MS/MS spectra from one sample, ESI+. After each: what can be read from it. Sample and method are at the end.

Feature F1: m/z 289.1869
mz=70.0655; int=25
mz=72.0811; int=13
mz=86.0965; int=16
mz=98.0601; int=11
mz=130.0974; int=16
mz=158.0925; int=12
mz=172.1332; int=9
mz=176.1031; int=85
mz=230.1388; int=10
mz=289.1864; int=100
Ion C12H25N4O4+, likely [M+H]+ of C12H24N4O4; structure open. Likely class: Carboxylic acids and derivatives. Observed at 1.4 min.
Fragment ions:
  m/z 289.1864 precursor
  m/z 230.1388 C11H20NO4+
  m/z 176.1031 C6H14N3O3+
  m/z 172.1332 C9H18NO2+
  m/z 158.0925 C6H12N3O2+
  m/z 130.0974 C5H12N3O+
  m/z 98.0601 C5H8NO+
  m/z 86.0965 C5H12N+
  m/z 72.0811 C4H10N+
  m/z 70.0655 C4H8N+

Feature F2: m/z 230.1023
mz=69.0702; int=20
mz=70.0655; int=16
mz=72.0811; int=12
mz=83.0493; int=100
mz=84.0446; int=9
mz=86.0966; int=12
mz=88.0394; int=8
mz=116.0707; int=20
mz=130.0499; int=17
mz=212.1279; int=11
Ion C10H16NO5+, likely [M+H]+ of C10H15NO5; structure open. Likely class: Carboxylic acids and derivatives. Observed at 1.4 min.
Fragment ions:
  m/z 130.0499 C5H8NO3+
  m/z 116.0707 C5H10NO2+
  m/z 88.0394 C3H6NO2+
  m/z 86.0966 C5H12N+
  m/z 84.0446 C4H6NO+
  m/z 83.0493 C5H7O+
  m/z 72.0811 C4H10N+
  m/z 70.0655 C4H8N+
  m/z 69.0702 C5H9+
Ranked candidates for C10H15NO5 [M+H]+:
  0.21 2-(3-methylbut-2-enoylamino)pentanedioic acid, CC(C)=CC(=O)NC(CCC(=O)O)C(=O)O
  0.20 2-(2-methylbut-2-enoylamino)pentanedioic acid, CC=C(C)C(=O)NC(CCC(=O)O)C(=O)O
  0.04 2-(pent-2-enoylamino)pentanedioic acid, CCC=CC(=O)NC(CCC(=O)O)C(=O)O (in silico)
  0.55 not listed

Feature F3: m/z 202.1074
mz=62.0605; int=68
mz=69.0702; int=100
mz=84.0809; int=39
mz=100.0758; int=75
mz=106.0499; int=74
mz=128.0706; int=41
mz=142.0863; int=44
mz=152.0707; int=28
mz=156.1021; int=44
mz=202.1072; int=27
Composition C9H16NO4+; not identified further. Likely class: Carboxylic acids and derivatives. Observed at 1.5 min.
Fragment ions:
  m/z 202.1072 precursor
  m/z 156.1021 C8H14NO2+
  m/z 152.0707 C8H10NO2+
  m/z 142.0863 C7H12NO2+
  m/z 128.0706 C6H10NO2+
  m/z 106.0499 C3H8NO3+
  m/z 100.0758 C5H10NO+
  m/z 84.0809 C5H10N+
  m/z 69.0702 C5H9+
  m/z 62.0605 C2H8NO+

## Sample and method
Source given for the study: environmental samples
Mass spectrometer: Q Exactive
Study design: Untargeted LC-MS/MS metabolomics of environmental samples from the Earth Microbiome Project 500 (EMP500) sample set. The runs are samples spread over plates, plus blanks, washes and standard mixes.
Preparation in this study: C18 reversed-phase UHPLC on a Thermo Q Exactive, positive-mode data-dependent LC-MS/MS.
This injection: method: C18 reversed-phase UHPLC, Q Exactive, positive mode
Project: EMP 500 Metabolomics
Accession: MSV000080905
